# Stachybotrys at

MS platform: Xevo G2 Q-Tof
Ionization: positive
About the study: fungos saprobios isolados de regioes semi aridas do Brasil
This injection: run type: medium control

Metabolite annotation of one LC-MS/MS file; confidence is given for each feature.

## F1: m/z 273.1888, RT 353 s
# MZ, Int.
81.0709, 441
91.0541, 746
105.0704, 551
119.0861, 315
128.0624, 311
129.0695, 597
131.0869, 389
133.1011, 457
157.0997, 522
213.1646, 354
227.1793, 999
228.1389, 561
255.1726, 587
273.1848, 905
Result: The ion is C18H25O2+. Estimated probability 0.99.
Assigned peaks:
  91.0541 C7H7+
  105.0704 C8H9+
  119.0861 C9H11+
  128.0624 C10H8+•
  129.0695 C10H9+
  133.1011 C10H13+
  157.0997 C12H13+
  213.1646 C16H21+
  227.1793 C17H23+
  255.1726 C18H23O+
  273.1848 precursor

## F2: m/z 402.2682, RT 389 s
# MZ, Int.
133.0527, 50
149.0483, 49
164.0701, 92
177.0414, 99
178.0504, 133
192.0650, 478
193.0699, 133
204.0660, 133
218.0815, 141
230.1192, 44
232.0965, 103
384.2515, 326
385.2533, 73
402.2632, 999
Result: Ion C24H36NO4+, likely [M+H]+ of C24H35NO4; structure open. Estimated probability 0.96.
Assigned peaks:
  133.0527 C8H7NO+•
  164.0701 C9H10NO2+
  177.0414 C9H7NO3+•
  178.0504 C9H8NO3+
  192.0650 C10H10NO3+
  204.0660 C11H10NO3+
  218.0815 C12H12NO3+
  232.0965 C13H14NO3+
  384.2515 C24H34NO3+
  402.2632 precursor

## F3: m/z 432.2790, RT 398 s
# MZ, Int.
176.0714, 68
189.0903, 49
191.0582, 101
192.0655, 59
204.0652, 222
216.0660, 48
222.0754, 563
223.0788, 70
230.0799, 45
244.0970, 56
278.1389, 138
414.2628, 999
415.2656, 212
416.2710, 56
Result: Ion C25H38NO5+, likely [M+H]+ of C25H37NO5; structure open. Estimated probability 0.96.
Assigned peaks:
  176.0714 C10H10NO2+
  189.0903 C12H13O2+
  191.0582 C10H9NO3+•
  192.0655 C10H10NO3+
  204.0652 C11H10NO3+
  216.0660 C12H10NO3+
  222.0754 C11H12NO4+
  230.0799 C13H12NO3+
  244.0970 C14H14NO3+
  278.1389 C15H20NO4+
  414.2628 C25H36NO4+

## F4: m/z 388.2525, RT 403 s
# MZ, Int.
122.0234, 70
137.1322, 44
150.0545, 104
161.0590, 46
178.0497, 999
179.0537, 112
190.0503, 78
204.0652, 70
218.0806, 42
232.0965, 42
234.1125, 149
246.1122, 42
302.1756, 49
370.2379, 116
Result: The ion is C23H34NO4+. Likely class: Prenol lipids. Estimated probability 0.97.
Assigned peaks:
  122.0234 C6H4NO2+
  137.1322 C10H17+
  150.0545 C8H8NO2+
  161.0590 C10H9O2+
  178.0497 C9H8NO3+
  190.0503 C10H8NO3+
  204.0652 C11H10NO3+
  218.0806 C12H12NO3+
  232.0965 C13H14NO3+
  234.1125 C13H16NO3+
  246.1122 C14H16NO3+
  302.1756 C18H24NO3+
  370.2379 C23H32NO3+

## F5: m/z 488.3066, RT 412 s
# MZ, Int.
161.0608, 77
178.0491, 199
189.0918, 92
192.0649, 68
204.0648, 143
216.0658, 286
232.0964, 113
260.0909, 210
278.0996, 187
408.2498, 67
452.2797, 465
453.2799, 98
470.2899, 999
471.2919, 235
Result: Ion C28H42NO6+, likely [M+H]+ of C28H41NO6; structure open. Estimated probability 0.96.
Assigned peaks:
  178.0491 C9H8NO3+
  189.0918 C12H13O2+
  192.0649 C10H10NO3+
  204.0648 C11H10NO3+
  216.0658 C12H10NO3+
  232.0964 C13H14NO3+
  260.0909 C14H14NO4+
  452.2797 C28H38NO4+
  470.2899 C28H40NO5+

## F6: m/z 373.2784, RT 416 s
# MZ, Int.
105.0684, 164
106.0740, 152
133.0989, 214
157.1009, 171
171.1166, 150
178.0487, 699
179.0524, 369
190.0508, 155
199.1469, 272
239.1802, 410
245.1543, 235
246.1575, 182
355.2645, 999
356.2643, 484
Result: The ion is C24H37O3+. Estimated probability 0.97.
Ranked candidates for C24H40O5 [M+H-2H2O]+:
  cholic acid, CC(CCC(=O)O)C1CCC2C3C(O)CC4CC(O)CCC4(C)C3CC(O)C12C, p=26%
  none of these, p=74%
Assigned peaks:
  157.1009 C12H13+
  171.1166 C13H15+
  199.1469 C15H19+
  239.1802 C18H23+
  245.1543 C16H21O2+
  355.2645 C24H35O2+

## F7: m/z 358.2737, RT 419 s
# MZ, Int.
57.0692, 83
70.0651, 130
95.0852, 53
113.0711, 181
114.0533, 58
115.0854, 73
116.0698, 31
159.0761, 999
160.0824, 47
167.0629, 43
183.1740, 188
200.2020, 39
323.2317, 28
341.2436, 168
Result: Tentatively Citrulline-C12:0, CCCCCCCCCCCC(=O)NC(CCCNC(N)=O)C(=O)O or a related isomer (C18H35N3O4, [M+H]+). This structure is predicted, not taken from a compound database. Likely class: Carboxylic acids and derivatives. Estimated probability 0.91.
Ranked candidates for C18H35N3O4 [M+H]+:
  Citrulline-C12:0, CCCCCCCCCCCC(=O)NC(CCCNC(N)=O)C(=O)O (in silico), p=91%
  none of these, p=9%
Assigned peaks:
  57.0692 C4H9+
  70.0651 C4H8N+
  95.0852 C7H11+
  113.0711 C5H9N2O+
  115.0854 C5H11N2O+
  159.0761 C6H11N2O3+
  183.1740 C12H23O+
  341.2436 C18H33N2O4+

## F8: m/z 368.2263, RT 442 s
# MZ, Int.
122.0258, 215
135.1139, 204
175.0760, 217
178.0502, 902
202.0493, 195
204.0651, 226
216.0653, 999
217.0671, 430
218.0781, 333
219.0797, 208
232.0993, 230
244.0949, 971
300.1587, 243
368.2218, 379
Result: The ion is C23H30NO3+. Likely class: Isoindoles and derivatives. Estimated probability 0.93.
Assigned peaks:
  175.0760 C11H11O2+
  178.0502 C9H8NO3+
  202.0493 C11H8NO3+
  204.0651 C11H10NO3+
  216.0653 C12H10NO3+
  244.0949 C14H14NO3+
  300.1587 C18H22NO3+
  368.2218 precursor

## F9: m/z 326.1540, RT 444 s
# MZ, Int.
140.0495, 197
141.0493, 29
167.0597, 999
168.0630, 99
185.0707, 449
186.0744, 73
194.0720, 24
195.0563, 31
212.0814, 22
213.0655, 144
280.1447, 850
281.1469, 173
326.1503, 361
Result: Ion C18H20N3O3+, likely [M+H]+ of C18H19N3O3; structure open. Estimated probability 1.00.
Ranked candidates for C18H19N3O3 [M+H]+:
  CCC(C)C(NC(=O)c1cc2c(cn1)[nH]c1ccccc12)C(=O)O, p=12%
  CCC(C)C(NC(=O)c1nccc2c1[nH]c1ccccc12)C(=O)O (in silico), p=9%
  CC(C)CC(NC(=O)c1cc2c(cn1)[nH]c1ccccc12)C(=O)O, p=5%
  none of these, p=74%
Assigned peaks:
  140.0495 C10H6N+
  167.0597 C11H7N2+
  185.0707 C11H9N2O+
  213.0655 C12H9N2O2+
  280.1447 C17H18N3O+
  326.1503 precursor

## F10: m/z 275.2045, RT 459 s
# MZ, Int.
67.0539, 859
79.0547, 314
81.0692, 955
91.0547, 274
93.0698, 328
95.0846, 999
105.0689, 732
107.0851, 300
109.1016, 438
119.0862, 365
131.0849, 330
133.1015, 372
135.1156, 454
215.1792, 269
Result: The ion is C18H27O2+. Estimated probability 1.00.
Assigned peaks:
  67.0539 C5H7+
  79.0547 C6H7+
  81.0692 C6H9+
  91.0547 C7H7+
  93.0698 C7H9+
  95.0846 C7H11+
  105.0689 C8H9+
  107.0851 C8H11+
  109.1016 C8H13+
  119.0862 C9H11+
  131.0849 C10H11+
  133.1015 C10H13+
  135.1156 C10H15+
  215.1792 C16H23+

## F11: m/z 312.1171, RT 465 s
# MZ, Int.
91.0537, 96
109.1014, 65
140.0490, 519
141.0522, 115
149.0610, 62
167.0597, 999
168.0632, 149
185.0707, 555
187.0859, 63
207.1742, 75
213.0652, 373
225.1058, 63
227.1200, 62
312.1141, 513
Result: Ion C20H14N3O+, likely [M+H]+ of C20H13N3O; structure open. Estimated probability 0.91.
Ranked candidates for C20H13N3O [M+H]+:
  (1H-Indol-3-yl)(9H-pyrido[3,4-b]indol-1-yl)methanone, O=C(c1c[nH]c2ccccc12)c1nccc2c1[nH]c1ccccc12, p=50%
  Marinoquinoline F, O=C(c1c[nH]c2ccccc12)c1nc2ccccc2c2cc[nH]c12, p=12%
  none of these, p=38%
Assigned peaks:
  91.0537 C7H7+
  140.0490 C10H6N+
  167.0597 C11H7N2+
  185.0707 C11H9N2O+
  312.1141 precursor

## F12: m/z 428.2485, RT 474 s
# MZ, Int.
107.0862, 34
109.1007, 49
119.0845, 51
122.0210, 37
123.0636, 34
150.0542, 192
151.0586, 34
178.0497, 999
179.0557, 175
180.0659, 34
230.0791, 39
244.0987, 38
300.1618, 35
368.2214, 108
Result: The ion is C25H34NO5+. Estimated probability 0.99.
Assigned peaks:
  109.1007 C8H13+
  119.0845 C9H11+
  150.0542 C8H8NO2+
  178.0497 C9H8NO3+
  368.2214 C23H30NO3+

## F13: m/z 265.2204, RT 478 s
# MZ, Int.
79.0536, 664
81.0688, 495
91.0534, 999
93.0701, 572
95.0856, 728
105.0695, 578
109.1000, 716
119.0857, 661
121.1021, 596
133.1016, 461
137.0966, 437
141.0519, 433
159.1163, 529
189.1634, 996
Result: The ion is C17H29O2+. Estimated probability 0.99.
Assigned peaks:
  79.0536 C6H7+
  81.0688 C6H9+
  91.0534 C7H7+
  93.0701 C7H9+
  95.0856 C7H11+
  105.0695 C8H9+
  109.1000 C8H13+
  119.0857 C9H11+
  133.1016 C10H13+
  137.0966 C9H13O+
  189.1634 C14H21+

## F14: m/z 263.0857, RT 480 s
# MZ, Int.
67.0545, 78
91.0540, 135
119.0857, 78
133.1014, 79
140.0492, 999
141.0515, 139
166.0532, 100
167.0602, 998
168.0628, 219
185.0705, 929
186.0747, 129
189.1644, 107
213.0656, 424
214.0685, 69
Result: Ion C16H11N2O2+, likely [M+H]+ of C16H10N2O2; structure open. Estimated probability 0.99.
Ranked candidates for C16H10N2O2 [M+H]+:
  furan-2-yl(9H-pyrido[3,4-b]indol-1-yl)methanone, O=C(c1ccco1)c1nccc2c1[nH]c1ccccc12, p=49%
  none of these, p=51%
Assigned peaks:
  140.0492 C10H6N+
  166.0532 C11H6N2+•
  167.0602 C11H7N2+
  213.0656 C12H9N2O2+

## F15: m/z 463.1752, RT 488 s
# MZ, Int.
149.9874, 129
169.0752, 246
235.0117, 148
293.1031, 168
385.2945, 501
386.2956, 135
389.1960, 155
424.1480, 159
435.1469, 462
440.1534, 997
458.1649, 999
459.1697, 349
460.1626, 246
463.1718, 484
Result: No annotation.

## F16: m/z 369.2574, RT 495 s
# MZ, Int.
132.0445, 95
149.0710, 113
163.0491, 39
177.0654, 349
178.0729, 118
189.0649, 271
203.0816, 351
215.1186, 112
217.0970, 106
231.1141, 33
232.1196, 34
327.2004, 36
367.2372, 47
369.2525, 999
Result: Ion C23H33N2O2+, likely [M+H]+ of C23H32N2O2; structure open. Estimated probability 0.93.
Assigned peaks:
  132.0445 C8H6NO+
  149.0710 C8H9N2O+
  163.0491 C8H7N2O2+
  177.0654 C9H9N2O2+
  178.0729 C9H10N2O2+•
  189.0649 C10H9N2O2+
  203.0816 C11H11N2O2+
  215.1186 C13H15N2O+
  217.0970 C12H13N2O2+
  369.2525 precursor

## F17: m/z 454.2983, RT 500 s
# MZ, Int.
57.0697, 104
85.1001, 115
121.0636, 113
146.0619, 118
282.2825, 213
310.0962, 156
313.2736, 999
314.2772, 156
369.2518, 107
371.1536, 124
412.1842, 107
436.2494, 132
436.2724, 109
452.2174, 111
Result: Lipid: LPE 16:0 (C21H44NO7P, [M+H]+).
Assigned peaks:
  57.0697 C4H9+
  85.1001 C6H13+
  121.0636 C8H9O+
  313.2736 C19H37O3+

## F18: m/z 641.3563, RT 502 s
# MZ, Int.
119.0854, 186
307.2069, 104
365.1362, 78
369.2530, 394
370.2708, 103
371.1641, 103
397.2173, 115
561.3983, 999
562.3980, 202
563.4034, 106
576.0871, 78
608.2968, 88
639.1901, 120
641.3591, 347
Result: No annotation.

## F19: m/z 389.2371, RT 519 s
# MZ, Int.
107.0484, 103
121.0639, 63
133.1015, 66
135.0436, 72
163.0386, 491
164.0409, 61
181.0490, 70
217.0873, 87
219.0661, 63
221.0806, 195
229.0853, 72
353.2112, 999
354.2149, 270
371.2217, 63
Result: The ion is C23H33O5+. Estimated probability 1.00.
Assigned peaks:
  107.0484 C7H7O+
  121.0639 C8H9O+
  133.1015 C10H13+
  135.0436 C8H7O2+
  163.0386 C9H7O3+
  181.0490 C9H9O4+
  219.0661 C12H11O4+
  221.0806 C12H13O4+
  229.0853 C14H13O3+
  353.2112 C23H29O3+
  371.2217 C23H31O4+

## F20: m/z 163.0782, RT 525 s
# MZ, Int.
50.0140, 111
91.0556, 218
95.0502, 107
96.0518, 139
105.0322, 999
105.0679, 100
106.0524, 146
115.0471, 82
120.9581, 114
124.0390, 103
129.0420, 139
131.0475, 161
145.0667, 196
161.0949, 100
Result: No confident match or formula.

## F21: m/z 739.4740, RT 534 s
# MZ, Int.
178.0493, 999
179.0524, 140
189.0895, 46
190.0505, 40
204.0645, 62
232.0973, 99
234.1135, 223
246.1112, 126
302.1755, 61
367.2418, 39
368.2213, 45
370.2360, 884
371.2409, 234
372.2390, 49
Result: The ion is C46H63N2O6+. Likely class: Prenol lipids. Estimated probability 0.98.
Ranked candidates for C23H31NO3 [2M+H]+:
  Chartarutine B, CC(C)=CCCC(C)=CCCC(C)=CCc1c(O)cc2c(c1O)CNC2=O, p=30%
  none of these, p=70%
Assigned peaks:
  178.0493 C9H8NO3+
  189.0895 C12H13O2+
  190.0505 C10H8NO3+
  204.0645 C11H10NO3+
  232.0973 C13H14NO3+
  234.1135 C13H16NO3+
  246.1112 C14H16NO3+
  302.1755 C18H24NO3+
  368.2213 C23H30NO3+
  370.2360 C23H32NO3+

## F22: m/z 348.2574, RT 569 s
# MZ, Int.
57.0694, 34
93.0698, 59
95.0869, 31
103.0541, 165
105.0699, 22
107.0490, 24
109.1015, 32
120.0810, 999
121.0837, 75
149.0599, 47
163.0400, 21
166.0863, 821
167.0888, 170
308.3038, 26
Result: The ion is C21H34NO3+. Likely class: Carboxylic acids and derivatives. Estimated probability 1.00.
Assigned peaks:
  93.0698 C7H9+
  103.0541 C8H7+
  120.0810 C8H10N+
  149.0599 C9H9O2+
  166.0863 C9H12NO2+

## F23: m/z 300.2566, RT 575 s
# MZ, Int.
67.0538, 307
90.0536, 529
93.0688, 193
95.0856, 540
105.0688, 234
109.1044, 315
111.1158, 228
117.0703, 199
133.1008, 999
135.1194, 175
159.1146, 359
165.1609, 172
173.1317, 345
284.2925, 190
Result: The ion is C17H34NO3+. Estimated probability 0.98.
Assigned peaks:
  67.0538 C5H7+
  93.0688 C7H9+
  95.0856 C7H11+
  105.0688 C8H9+
  111.1158 C8H15+
  117.0703 C9H9+
  133.1008 C10H13+

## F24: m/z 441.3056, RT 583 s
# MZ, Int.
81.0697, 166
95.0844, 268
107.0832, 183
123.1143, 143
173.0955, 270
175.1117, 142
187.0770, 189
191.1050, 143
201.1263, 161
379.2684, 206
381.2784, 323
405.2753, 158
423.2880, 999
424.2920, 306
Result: The ion is C28H41O4+. Estimated probability 1.00.
Assigned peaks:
  81.0697 C6H9+
  95.0844 C7H11+
  173.0955 C12H13O+
  175.1117 C12H15O+
  191.1050 C12H15O2+
  201.1263 C14H17O+
  381.2784 C26H37O2+
  405.2753 C28H37O2+
  423.2880 C28H39O3+

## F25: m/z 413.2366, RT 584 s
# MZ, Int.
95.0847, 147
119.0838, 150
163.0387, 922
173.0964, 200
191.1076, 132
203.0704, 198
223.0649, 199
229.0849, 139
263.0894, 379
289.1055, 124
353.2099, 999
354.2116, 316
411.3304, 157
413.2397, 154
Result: The ion is C25H33O5+. Estimated probability 1.00.
Assigned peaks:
  95.0847 C7H11+
  163.0387 C9H7O3+
  173.0964 C12H13O+
  191.1076 C12H15O2+
  203.0704 C12H11O3+
  229.0849 C14H13O3+
  263.0894 C14H15O5+
  289.1055 C16H17O5+
  353.2099 C23H29O3+

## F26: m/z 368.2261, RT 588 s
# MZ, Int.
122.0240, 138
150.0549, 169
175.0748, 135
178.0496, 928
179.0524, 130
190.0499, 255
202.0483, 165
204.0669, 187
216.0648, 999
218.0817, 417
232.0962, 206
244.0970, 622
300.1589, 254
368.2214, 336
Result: The ion is C23H30NO3+. Likely class: Isoindoles and derivatives. Estimated probability 0.93.
Assigned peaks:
  122.0240 C6H4NO2+
  150.0549 C8H8NO2+
  175.0748 C11H11O2+
  178.0496 C9H8NO3+
  190.0499 C10H8NO3+
  202.0483 C11H8NO3+
  216.0648 C12H10NO3+
  218.0817 C12H12NO3+
  232.0962 C13H14NO3+
  244.0970 C14H14NO3+
  300.1589 C18H22NO3+
  368.2214 precursor

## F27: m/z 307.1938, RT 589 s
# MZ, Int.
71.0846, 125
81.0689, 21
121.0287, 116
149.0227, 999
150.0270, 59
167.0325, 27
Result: Ion C18H27O4+, likely [M+H]+ of C18H26O4; structure open. Likely class: Benzene and substituted derivatives. Estimated probability 1.00.
Ranked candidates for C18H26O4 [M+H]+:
  Dipentyl phthalate, CCCCCOC(=O)c1ccccc1C(=O)OCCCCC, p=29%
  none of these, p=71%
Assigned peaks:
  71.0846 C5H11+
  121.0287 C7H5O2+
  149.0227 C8H5O3+

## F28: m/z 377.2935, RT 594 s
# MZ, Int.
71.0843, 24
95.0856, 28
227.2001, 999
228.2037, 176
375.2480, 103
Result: Ion C20H41O6+, likely [M+H]+ of C20H40O6; structure open. Likely class: Fatty Acyls. Estimated probability 0.99.
Ranked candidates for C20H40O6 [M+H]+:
  2-[2-[2-(2-hydroxyethoxy)ethoxy]ethoxy]ethyl dodecanoate, CCCCCCCCCCCC(=O)OCCOCCOCCOCCO, p=48%
  none of these, p=52%
Assigned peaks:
  227.2001 C14H27O2+

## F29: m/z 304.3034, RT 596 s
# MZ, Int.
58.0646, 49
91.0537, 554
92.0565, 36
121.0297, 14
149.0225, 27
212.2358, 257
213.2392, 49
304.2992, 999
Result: Benzododecinium, CCCCCCCCCCCC[N+](C)(C)Cc1ccccc1 or a close isomer (C21H38N, [M]+). Likely class: Benzene and substituted derivatives. Estimated probability 0.95.
Ranked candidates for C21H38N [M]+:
  Benzododecinium, CCCCCCCCCCCC[N+](C)(C)Cc1ccccc1, p=95%
  none of these, p=5%
Assigned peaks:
  58.0646 C3H8N+
  91.0537 C7H7+
  212.2358 C14H30N+
  304.2992 precursor

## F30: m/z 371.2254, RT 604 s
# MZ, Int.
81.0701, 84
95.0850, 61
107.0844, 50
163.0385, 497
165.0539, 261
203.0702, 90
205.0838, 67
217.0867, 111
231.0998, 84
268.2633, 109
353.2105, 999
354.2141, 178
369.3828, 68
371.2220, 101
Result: The ion is C23H31O4+. Estimated probability 1.00.
Ranked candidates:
  Daurichromenic acid, CC(C)=CCCC(C)=CCCC1(C)C=Cc2c(cc(C)c(C(=O)O)c2O)O1 as [M+H]+, p=10%
  CC(C)=CCCC(C)=CCCC1(C)Oc2c(C=O)c(CO)cc(O)c2CC1O as [M+H-H2O]+, p=10%
  none of these, p=80%
Assigned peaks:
  81.0701 C6H9+
  95.0850 C7H11+
  107.0844 C8H11+
  163.0385 C9H7O3+
  165.0539 C9H9O3+
  203.0702 C12H11O3+
  217.0867 C13H13O3+
  231.0998 C14H15O3+
  353.2105 C23H29O3+
  371.2220 precursor

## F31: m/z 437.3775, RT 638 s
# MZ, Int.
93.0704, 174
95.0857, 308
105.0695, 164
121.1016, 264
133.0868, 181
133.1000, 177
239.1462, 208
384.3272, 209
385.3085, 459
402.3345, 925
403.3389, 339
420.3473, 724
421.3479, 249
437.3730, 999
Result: Best ion formula, uncertain: C26H49N2O3+. Estimated probability 0.83.
Assigned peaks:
  93.0704 C7H9+
  95.0857 C7H11+
  105.0695 C8H9+
  121.1016 C9H13+
  133.1000 C10H13+
  384.3272 C26H42NO+
  402.3345 C26H44NO2+
  420.3473 C26H46NO3+
  437.3730 precursor

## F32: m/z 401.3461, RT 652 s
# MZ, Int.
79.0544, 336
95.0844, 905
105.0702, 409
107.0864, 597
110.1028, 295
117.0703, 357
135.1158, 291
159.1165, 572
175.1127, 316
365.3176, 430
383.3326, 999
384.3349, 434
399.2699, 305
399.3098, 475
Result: The ion is C27H45O2+. Estimated probability 1.00.
Assigned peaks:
  79.0544 C6H7+
  95.0844 C7H11+
  105.0702 C8H9+
  107.0864 C8H11+
  117.0703 C9H9+
  135.1158 C10H15+
  159.1165 C12H15+
  365.3176 C27H41+
  383.3326 C27H43O+

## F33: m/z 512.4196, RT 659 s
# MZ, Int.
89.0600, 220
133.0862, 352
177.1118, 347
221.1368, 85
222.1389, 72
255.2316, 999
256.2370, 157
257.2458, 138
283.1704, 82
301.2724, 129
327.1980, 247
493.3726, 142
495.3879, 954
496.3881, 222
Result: Ion C26H58NO8+, likely [M+NH4]+ of C26H54O8; structure open. Likely class: Organooxygen compounds. Estimated probability 0.99.
Ranked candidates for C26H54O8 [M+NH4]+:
  Dodecylheptaglycol, CCCCCCCCCCCCOCCOCCOCCOCCOCCOCCOCCO, p=44%
  none of these, p=56%
Assigned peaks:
  89.0600 C4H9O2+
  133.0862 C6H13O3+
  177.1118 C8H17O4+
  221.1368 C10H21O5+
  255.2316 C16H31O2+
  257.2458 C16H33O2+
  495.3879 C26H55O8+
